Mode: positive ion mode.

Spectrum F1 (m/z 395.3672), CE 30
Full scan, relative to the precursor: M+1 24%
57.0708|20%[C4H9+] 90.9775|19% 95.0857|23%[C7H11+] 105.8607|19% 109.1023|26%[C8H13+] 114.9737|20% 122.9249|42% 145.1016|28%[C11H13+] 147.1170|25%[C11H15+] 159.1174|79%[C12H15+] 161.1333|19%[C12H17+] 175.1500|20% 187.1475|21% 213.1634|22%[C16H21+ (loss of C13H26)] 395.3672|100%[C29H47+ precursor]
Annotation: The ion is C29H47+. Likely class: Steroids and steroid derivatives. Another ion of the same compound would help confirm this. It comes off at 23.6 min.

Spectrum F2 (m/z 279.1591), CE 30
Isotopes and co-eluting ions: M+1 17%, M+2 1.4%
57.0707|7%[C4H9+] 135.9456|9% 149.0236|100%[C8H5O3+ (loss of C8H18O)] 150.0270|8% 153.9562|9% 179.0004|7% 209.0809|5%[C11H13O4+ (loss of C5H10)]
Annotation: C16H23O4+; most likely C16H22O4 as [M+H]+. No structure assigned. Likely class: Benzene and substituted derivatives. It comes off at 22.6 min.
Candidates for C16H22O4 [M+H]+, with the chance of each: Dibutyl phthalate, CCCCOC(=O)c1ccccc1C(=O)OCCCC, p=30% | Diisobutyl phthalate, CC(C)COC(=O)c1ccccc1C(=O)OCC(C)C, p=9% | not listed, p=61%

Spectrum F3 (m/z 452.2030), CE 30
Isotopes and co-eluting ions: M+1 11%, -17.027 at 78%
57.0343|22%[C3H5O+] 75.0447|36%[C3H7O2+] 93.0553|100%[C3H9O3+] 106.0659|12%[C7H8N+] 116.9057|7% 132.0445|30%[C8H6NO+] 150.0547|9%[C8H8NO2+] 225.1019|9% 269.0916|18% 343.1274|12%[C15H21NO8+•]
Annotation: C21H30N3O8+; most likely C21H26N2O8 as [M+NH4]+. No structure assigned. Likely class: Benzene and substituted derivatives. It comes off at 3.8 min.
Candidates for C21H26N2O8 [M+NH4]+, with the chance of each: O=C(Nc1ccc(Cc2ccc(NC(=O)OCC(O)CO)cc2)cc1)OCC(O)CO (in silico), p=21% | O=C(Nc1ccc(Cc2ccc(NC(=O)OC(CO)CO)cc2)cc1)OC(CO)CO, p=6% | not listed, p=73%

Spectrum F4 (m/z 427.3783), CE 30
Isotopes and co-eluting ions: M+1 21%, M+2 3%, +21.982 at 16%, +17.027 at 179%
57.0707|13%[C4H9+] 71.0864|22%[C5H11+] 81.0709|6%[C6H9+] 111.1175|6%[C8H15+] 121.1017|12%[C9H13+] 122.9248|10% 139.1118|34%[C9H15O+] 185.1178|5%[C10H17O3+] 203.1280|100%[C10H19O4+] 204.1319|9%
Annotation: C26H51O4+; most likely C26H50O4 as [M+H]+. No structure assigned. Likely class: Fatty Acyls. It comes off at 29.0 min.
Candidates for C26H50O4 [M+H]+, with the chance of each: bis (2ethylhexyl) sebacate, CCCCC(CC)COC(=O)CCCCCCCCC(=O)OCC(CC)CCCC, p=30% | Dioctyl sebacate, CCCCCCCCOC(=O)CCCCCCCCC(=O)OCCCCCCCC, p=15% | bis(6-methylheptyl) decanedioate, CC(C)CCCCCOC(=O)CCCCCCCCC(=O)OCCCCCC(C)C, p=5% | bis(2,2,4-trimethylpentyl) decanedioate, CC(C)CC(C)(C)COC(=O)CCCCCCCCC(=O)OCC(C)(C)CC(C)C, p=3% | not listed, p=47%

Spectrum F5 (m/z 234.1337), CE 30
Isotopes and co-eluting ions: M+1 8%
89.0607|6%[C4H9O2+ (loss of C6H11NO3)] 101.0603|6%[C5H9O2+ (loss of C5H11NO3)] 111.0445|15%[C6H7O2+ (loss of C4H13NO3)] 111.1175|4%[C8H15+ (loss of C2H5NO5)] 129.0551|6%[C6H9O3+ (loss of C4H11NO2)] 155.0706|24%[C8H11O3+ (loss of C2H9NO2)] 173.0811|48%[C8H13O4+ (loss of C2H7NO)] 174.0846|5% 199.0964|8%[C10H15O4+ (loss of H2O + NH3)] 217.1072|100%[C10H17O5+ (loss of NH3)] 218.1109|13%
Annotation: The ion is C10H20NO5+. It comes off at 4.2 min.

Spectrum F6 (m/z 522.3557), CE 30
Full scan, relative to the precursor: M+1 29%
53.9747|8% 104.1074|81%[C5H14NO+] 184.0738|100%[C5H15NO4P+] 450.0701|10% 522.3531|12%[C26H53NO7P+ precursor]
Annotation: The ion is C26H53NO7P+. Likely class: Glycerophospholipids. It comes off at 14.6 min.

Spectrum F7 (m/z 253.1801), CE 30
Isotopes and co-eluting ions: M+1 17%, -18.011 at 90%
57.0707|23%[C4H9+ (loss of C11H16O3)] 59.0500|10%[C3H7O+ (loss of C12H18O2)] 95.0859|11%[C7H11+ (loss of C8H14O3)] 101.0603|9%[C5H9O2+ (loss of C10H16O)] 105.0702|11%[C8H9+ (loss of C7H16O3)] 111.9688|14% 133.1012|11%[C10H13+ (loss of C5H12O3)] 141.0554|43%[C7H9O3+ (loss of C8H16)] 147.0444|53% 149.1328|10%[C11H17+ (loss of C4H8O3)] 159.1171|15%[C12H15+ (loss of C3H10O3)] 161.1329|16%[C12H17+ (loss of C3H8O3)] 179.1062|12%[C11H15O2+ (loss of C4H10O)] 197.1176|100%[C11H17O3+ (loss of C4H8)] 198.1214|16% 201.1645|24% 219.1747|17% 237.1858|10%
Annotation: C15H25O3+; most likely C15H24O3 as [M+H]+. No structure assigned. It comes off at 3.2 min.

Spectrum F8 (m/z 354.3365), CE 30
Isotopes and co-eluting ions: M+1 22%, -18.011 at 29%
57.0708|49%[C4H9+] 67.0553|24%[C5H7+] 69.0705|89%[C5H9+] 71.0861|42%[C5H11+] 81.0707|100%[C6H9+] 83.0863|97%[C6H11+] 95.0862|73%[C7H11+] 97.1018|87%[C7H13+] 99.0820|22% 109.1018|72%[C8H13+] 111.1174|67%[C8H15+] 121.1015|42%[C9H13+] 123.1169|24%[C9H15+] 133.1008|22%[C10H13+] 135.1171|27%[C10H15+] 161.1334|32%[C12H17+ (loss of C10H27NO2)] 301.2890|31%[C22H37+ (loss of 2 H2O + NH3)] 319.3025|40%
Annotation: The ion is C22H44NO2+. It comes off at 17.8 min.

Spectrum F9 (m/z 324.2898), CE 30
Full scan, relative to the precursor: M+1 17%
53.8959|25% 69.0710|38%[C5H9+] 81.0707|54%[C6H9+] 95.0861|73%[C7H11+] 109.1015|52%[C8H13+] 123.1173|36%[C9H15+] 218.9087|35% 305.8261|38% 307.2631|100%[C20H35O2+ (loss of NH3)]
Annotation: The ion is C20H38NO2+. It comes off at 11.2 min.

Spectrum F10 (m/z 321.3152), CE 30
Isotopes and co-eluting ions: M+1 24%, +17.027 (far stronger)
57.0706|7%[C4H9+] 59.0500|5%[C3H7O+] 69.0708|37%[C5H9+] 70.0740|7% 71.0862|5%[C5H11+] 83.0860|6%[C6H11+] 95.0861|8%[C7H11+] 106.9514|4% 109.1020|11%[C8H13+] 111.1174|100%[C8H15+] 112.1211|29% 122.9251|10% 129.1279|18%[C8H17O+ (loss of C14H24)] 130.1315|7% 149.0233|25% 199.1690|9% 200.1731|5% 321.3174|7%[C22H41O+ precursor]
Annotation: The ion is C22H41O+. May be an in-source fragment. It comes off at 26.0 min.

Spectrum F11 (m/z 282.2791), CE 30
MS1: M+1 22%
69.0705|54%[C5H9+] 81.0704|51%[C6H9+] 83.0861|70%[C6H11+ (loss of C12H25NO)] 88.9768|51% 90.9767|52% 95.0858|63%[C7H11+ (loss of C11H25NO)] 97.1017|100%[C7H13+ (loss of C11H23NO)] 109.1016|58%[C8H13+ (loss of C10H23NO)] 135.1179|67%[C10H15+ (loss of C8H21NO)] 225.0435|85% 265.2529|66%[C18H33O+ (loss of NH3)] 282.2800|81%[C18H36NO+ precursor]
Annotation: The ion is C18H36NO+. Likely class: Fatty Acyls. It comes off at 17.9 min.

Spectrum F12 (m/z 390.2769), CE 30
57.0708|8%[C4H9+] 71.0864|14%[C5H11+] 149.0237|100% 167.0343|10% 209.0813|5%
Annotation: The ion is C22H41KNO2+. Another ion of the same compound would help confirm this. It comes off at 14.7 min.

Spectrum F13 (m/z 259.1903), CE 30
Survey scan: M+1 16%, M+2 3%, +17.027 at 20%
57.0708|23%[C4H9+] 101.0603|58%[C5H9O2+ (loss of C9H18O2)] 111.0447|49%[C6H7O2+ (loss of C8H20O2)] 113.0605|9%[C6H9O2+ (loss of C8H18O2)] 116.9476|5% 129.0551|100%[C6H9O3+ (loss of C8H18O)] 133.9501|6% 139.9635|11% 147.0654|84%[C6H11O4+ (loss of C8H16)] 148.0694|7% 148.9775|6% 157.9741|12% 171.1021|6%[C9H15O3+ (loss of C5H12O)] 174.9850|31% 176.9599|19% 185.1178|17%[C10H17O3+ (loss of C4H10O)] 203.1290|5%[C10H19O4+ (loss of C4H8)] 219.0065|6%
Annotation: C14H27O4+; most likely C14H26O4 as [M+H]+. No structure assigned. Likely class: Fatty Acyls. It comes off at 8.5 min.
Candidates for C14H26O4 [M+H]+, with the chance of each: Diisobutyl adipate, CC(C)COC(=O)CCCCC(=O)OCC(C)C, p=49% | dibutyladipate, CCCCOC(=O)CCCCC(=O)OCCCC, p=13% | not listed, p=38%

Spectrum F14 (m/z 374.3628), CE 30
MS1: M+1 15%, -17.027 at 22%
57.0708|75%[C4H9+] 69.0706|42%[C5H9+] 71.0864|100%[C5H11+] 83.0861|62%[C6H11+] 85.1018|61%[C6H13+] 88.0760|30% 97.1018|44%[C7H13+] 109.1024|33%[C8H13+] 111.1176|39%[C8H15+] 115.0399|48% 123.1172|31%[C9H15+] 133.0493|32% 135.1169|37%[C10H15+] 149.1329|45%[C11H17+] 153.1283|42%[C10H17O+] 213.1859|31% 303.3051|45%[C22H39+ (loss of H9NO3)] 321.3161|34%[C22H41O+ (loss of 2 H2O + NH3)]
Annotation: The ion is C22H48NO3+. Likely class: Fatty Acyls. It comes off at 20.5 min.

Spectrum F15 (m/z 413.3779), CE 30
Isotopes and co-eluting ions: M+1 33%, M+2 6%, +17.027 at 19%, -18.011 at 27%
69.0706|28%[C5H9+] 81.0707|29%[C6H9+] 95.0861|34%[C7H11+] 105.0707|39%[C8H9+] 111.1174|25%[C8H15+] 133.1013|37%[C10H13+] 147.1173|35%[C11H15+] 159.1174|71%[C12H15+] 161.1328|24%[C12H17+] 173.1330|32%[C13H17+] 187.1488|25%[C14H19+] 201.1647|32%[C15H21+] 213.1640|43%[C16H21+] 255.2103|23% 269.0143|26% 395.3675|100%[C29H47+ (loss of H2O)] 396.3706|40% 413.3802|26%[C29H49O+ precursor]
Annotation: The ion is C29H49O+. Likely class: Steroids and steroid derivatives. It comes off at 23.6 min.

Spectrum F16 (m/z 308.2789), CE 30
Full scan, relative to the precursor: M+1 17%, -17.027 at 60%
57.0708|26%[C4H9+] 69.0705|5%[C5H9+] 71.0863|33%[C5H11+] 85.1020|26%[C6H13+] 89.0605|100% 90.0638|4% 107.0710|14%[C4H11O3+] 111.1176|6%[C8H15+ (loss of C8H23NO4)] 112.1209|7% 133.0863|29% 149.1171|4%[C7H17O3+ (loss of C9H21NO)] 151.0966|56%[C6H15O4+ (loss of C10H23N)] 152.1008|5% 224.9269|4% 291.2529|7%[C16H35O4+ (loss of NH3)]
Annotation: C16H38NO4+; most likely C16H34O4 as [M+NH4]+. No structure assigned. Likely class: Organooxygen compounds. It comes off at 9.0 min.
Candidates for C16H34O4 [M+NH4]+, with the chance of each: 2-[2-(2-decoxyethoxy)ethoxy]ethanol, CCCCCCCCCCOCCOCCOCCO, p=49% | 2-[2-[2-(8-methylnonoxy)ethoxy]ethoxy]ethanol, CC(C)CCCCCCCOCCOCCOCCO, p=14% | 2-[2-[2-(3-methylnonoxy)ethoxy]ethoxy]ethanol, CCCCCCC(C)CCOCCOCCOCCO, p=6% | 2-[2-[2-(7-methylnonoxy)ethoxy]ethoxy]ethanol, CCC(C)CCCCCCOCCOCCOCCO, p=4% | not listed, p=27%

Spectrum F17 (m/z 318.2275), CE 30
69.0707|36%[C5H9+] 84.0451|17% 97.1016|14%[C7H13+] 107.0860|17%[C8H11+] 109.1020|16%[C8H13+] 111.1174|94%[C8H15+] 123.1173|25%[C9H15+ (loss of C7H17NO5)] 125.0966|100%[C8H13O+ (loss of C8H19NO4)] 208.8834|16% 213.1487|19%[C12H21O3+ (loss of C4H11NO2)] 224.9283|14% 226.8936|20% 236.8779|48% 253.8793|41% 254.8892|59% 254.9218|22% 272.8546|24% 296.9355|12%
Annotation: C16H32NO5+; most likely C16H28O5 as [M+NH4]+. No structure assigned. It comes off at 3.0 min.

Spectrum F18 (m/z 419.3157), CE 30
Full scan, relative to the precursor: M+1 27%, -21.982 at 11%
71.0863|78%[C5H11+] 85.1016|34%[C6H13+] 99.0147|28% 149.0239|100%[C8H5O3+] 179.9277|26%
Annotation: C26H43O4+; most likely C26H42O4 as [M+H]+. No structure assigned. Likely class: Benzene and substituted derivatives. It comes off at 15.8 min.
Candidates for C26H42O4 [M+H]+, with the chance of each: Diisononyl phthalate, CC(C)CCCCCCOC(=O)c1ccccc1C(=O)OCCCCCCC(C)C, p=30% | Bis(3,5,5-trimethylhexyl) phthalate, CC(CCOC(=O)c1ccccc1C(=O)OCCC(C)CC(C)(C)C)CC(C)(C)C, p=8% | not listed, p=62%

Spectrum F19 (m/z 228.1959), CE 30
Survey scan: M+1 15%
67.0553|19%[C5H7+ (loss of C8H19NO2)] 69.0707|21%[C5H9+ (loss of C8H17NO2)] 81.0707|44%[C6H9+ (loss of C7H17NO2)] 83.0863|44%[C6H11+ (loss of C7H15NO2)] 84.9605|71% 95.0863|100%[C7H11+ (loss of C6H15NO2)] 97.1019|40%[C7H13+ (loss of C6H13NO2)] 109.1019|72%[C8H13+ (loss of C5H13NO2)] 116.9523|31% 117.9601|18% 119.0861|21%[C9H11+ (loss of C4H15NO2)] 123.1175|15%[C9H15+ (loss of C4H11NO2)] 133.1014|22%[C10H13+ (loss of C3H13NO2)] 134.9626|21% 143.9970|25% 163.9653|65% 175.1487|66%[C13H19+ (loss of 2 H2O + NH3)] 193.1591|31%[C13H21O+ (loss of H2O + NH3)]
Annotation: The ion is C13H26NO2+. Likely class: Carboxylic acids and derivatives. It comes off at 19.7 min.

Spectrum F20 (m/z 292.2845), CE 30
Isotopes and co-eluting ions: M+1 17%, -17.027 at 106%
57.0708|32%[C4H9+] 71.0863|39%[C5H11+] 85.1020|23%[C6H13+] 89.0606|70% 90.0636|4% 107.0709|100%[C4H11O3+ (loss of C12H27N)] 108.0746|5% 149.0239|7% 167.1280|6%
Annotation: C16H38NO3+; most likely C16H34O3 as [M+NH4]+. No structure assigned. Likely class: Organooxygen compounds. It comes off at 13.8 min.
Candidates for C16H34O3 [M+NH4]+, with the chance of each: 2-(2-dodecoxyethoxy)ethanol, CCCCCCCCCCCCOCCOCCO, p=48% | not listed, p=52%

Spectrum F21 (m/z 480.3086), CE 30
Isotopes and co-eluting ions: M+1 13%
95.0861|13%[C7H11+] 97.1013|7%[C7H13+] 209.1604|8% 223.0651|8% 243.7291|7% 339.2894|100%[C21H39O3+ (loss of C2H8NO4P)] 340.2930|28%
Annotation: LPE 18:1, C23H46NO7P, [M+H]+; lysophosphatidylethanolamine by its class-specific fragments. It comes off at 14.2 min.

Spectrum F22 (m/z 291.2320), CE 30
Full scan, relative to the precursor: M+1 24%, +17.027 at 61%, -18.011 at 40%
50.0310|8% 56.9963|9%[C2HO2+] 62.0341|9% 66.0209|9% 80.0634|12% 85.0658|100%[C5H9O+] 95.0858|15%[C7H11+ (loss of C12H20O2)] 109.1023|16%[C8H13+ (loss of C11H18O2)] 113.0603|40%[C6H9O2+ (loss of C13H22)] 159.1171|11%[C12H15+ (loss of C7H16O2)] 199.1481|22% 208.9559|23% 226.9260|42% 226.9675|13% 253.8794|15% 255.2117|47%[C19H27+ (loss of 2 H2O)] 273.2239|16%
Annotation: The ion is C19H31O2+. It comes off at 9.2 min.
Candidates for C19H30O2 [M+H]+, with the chance of each: androst-5-en-3beta,17beta-diol, CC12CCC(O)CC1=CCC1C2CCC2(C)C(O)CCC12, p=33% | 17beta-Hydroxy-2alpha-methyl-5alpha-estran-3-one, CC1CC2C(CCC3C2CCC2(C)C(O)CCC32)CC1=O, p=5% | Dihydrotestosterone, CC12CCC3C(CCC4CC(=O)CCC43C)C1CCC2O, p=4% | Androsterone, CC12CCC3C(CCC4CC(O)CCC43C)C1CCC2=O, p=3% | not listed, p=55%

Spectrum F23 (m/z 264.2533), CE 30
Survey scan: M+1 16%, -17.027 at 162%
57.0708|31%[C4H9+] 71.0864|35%[C5H11+ (loss of C9H23NO3)] 85.1021|31%[C6H13+ (loss of C8H21NO3)] 89.0605|70% 107.0710|100%[C4H11O3+ (loss of C10H23N)] 108.0743|5% 167.1283|5% 247.2267|7%[C14H31O3+ (loss of NH3)]
Annotation: C14H34NO3+; most likely C14H30O3 as [M+NH4]+. No structure assigned. Likely class: Organooxygen compounds. It comes off at 9.0 min.
Candidates for C14H30O3 [M+NH4]+, with the chance of each: 2-(2-decoxyethoxy)ethanol, CCCCCCCCCCOCCOCCO, p=28% | 2-[2-(8-methylnonoxy)ethoxy]ethanol, CC(C)CCCCCCCOCCOCCO, p=8% | 2-[2-(7-methylnonoxy)ethoxy]ethanol, CCC(C)CCCCCCOCCOCCO, p=6% | 2-[2-(3-methylnonoxy)ethoxy]ethanol, CCCCCCC(C)CCOCCOCCO, p=4% | not listed, p=54%

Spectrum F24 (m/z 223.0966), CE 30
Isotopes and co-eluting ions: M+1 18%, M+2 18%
57.0708|5%[C4H9+ (loss of C8H6O4)] 72.9380|5% 87.0449|24%[C4H7O2+ (loss of C8H8O2)] 89.0605|21%[C4H9O2+ (loss of C8H6O2)] 97.0083|12% 101.0966|7% 107.0710|7%[C4H11O3+ (loss of C8H4O)] 113.9641|10% 133.0863|6% 141.9588|17% 149.0237|100%[C8H5O3+ (loss of C4H10O)] 150.0270|9% 151.0969|8% 159.9696|22% 163.0401|5%[C9H7O3+ (loss of C3H8O)] 177.0549|24%[C10H9O3+ (loss of C2H6O)] 202.0159|6% 207.1593|6%
Annotation: The ion is C12H15O4+. It comes off at 27.5 min.
Candidates for C12H14O4 [M+H]+, with the chance of each: Diethyl phthalate, CCOC(=O)c1ccccc1C(=O)OCC, p=26% | Monobutyl phthalate, CCCCOC(=O)c1ccccc1C(=O)O, p=3% | not listed, p=71%

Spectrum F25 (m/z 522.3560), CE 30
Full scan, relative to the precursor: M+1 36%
86.0971|7%[C5H12N+] 184.0737|100%[C5H15NO4P+] 185.0772|6%
Annotation: Level 3: LPC 18:1 | C26H52NO7P | [M+H]+. It comes off at 13.6 min.

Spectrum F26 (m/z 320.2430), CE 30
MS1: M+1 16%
69.0707|25%[C5H9+] 111.1174|100%[C8H15+] 112.1206|9% 129.1279|21%[C8H17O+ (loss of C8H17NO4)] 199.1695|12%[C12H23O2+ (loss of C4H11NO3)]
Annotation: C16H34NO5+; most likely C16H30O5 as [M+NH4]+. No structure assigned. It comes off at 4.9 min.

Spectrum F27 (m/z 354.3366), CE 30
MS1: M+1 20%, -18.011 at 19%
69.0707|71%[C5H9+] 71.9142|29% 81.0706|100%[C6H9+] 83.0863|81%[C6H11+] 95.0860|79%[C7H11+] 97.1017|82%[C7H13+] 109.1021|47%[C8H13+] 111.1175|51%[C8H15+] 121.1021|40%[C9H13+] 130.8299|35% 245.9912|36% 248.9003|41%
Annotation: The ion is C22H44NO2+. It comes off at 17.4 min.

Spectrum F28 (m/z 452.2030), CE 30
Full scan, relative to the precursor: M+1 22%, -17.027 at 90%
52.9463|8% 55.0395|9% 57.0342|24%[C3H5O+] 75.0448|61%[C3H7O2+] 80.0029|9% 93.0553|100%[C3H9O3+] 106.0661|16%[C7H8N+] 132.0450|35%[C8H6NO+] 150.0549|13%[C8H8NO2+] 214.7726|10% 342.7981|16% 343.1305|15%[C18H19N2O5+ (loss of C3H11NO3)] 417.1656|28%[C21H25N2O7+ (loss of H2O + NH3)]
Annotation: C21H30N3O8+; most likely C21H26N2O8 as [M+NH4]+. No structure assigned. Likely class: Benzene and substituted derivatives. It comes off at 3.2 min.
Candidates for C21H26N2O8 [M+NH4]+, with the chance of each: O=C(Nc1ccc(Cc2ccc(NC(=O)OCC(O)CO)cc2)cc1)OCC(O)CO (in silico), p=21% | O=C(Nc1ccc(Cc2ccc(NC(=O)OC(CO)CO)cc2)cc1)OC(CO)CO, p=6% | not listed, p=73%

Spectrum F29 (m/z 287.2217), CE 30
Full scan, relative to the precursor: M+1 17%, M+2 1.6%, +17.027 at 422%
69.0707|48%[C5H9+] 111.1174|100%[C8H15+ (loss of C8H16O4)] 112.1207|8%
Annotation: Level 2: 2,2,4-Trimethyl-1,3-pentadienol diisobutyrate | C16H30O4 | [M+H]+ | CC(C)C(=O)OCC(C)(C)C(OC(=O)C(C)C)C(C)C. (Carboxylic acids and derivatives). It comes off at 5.5 min.

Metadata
Organism listed for the study: Reticulitermes speratus
Instrument: Q Exactive
Sample: isolate: KF_MT548; tissue: King food; organism: Reticulitermes speratus
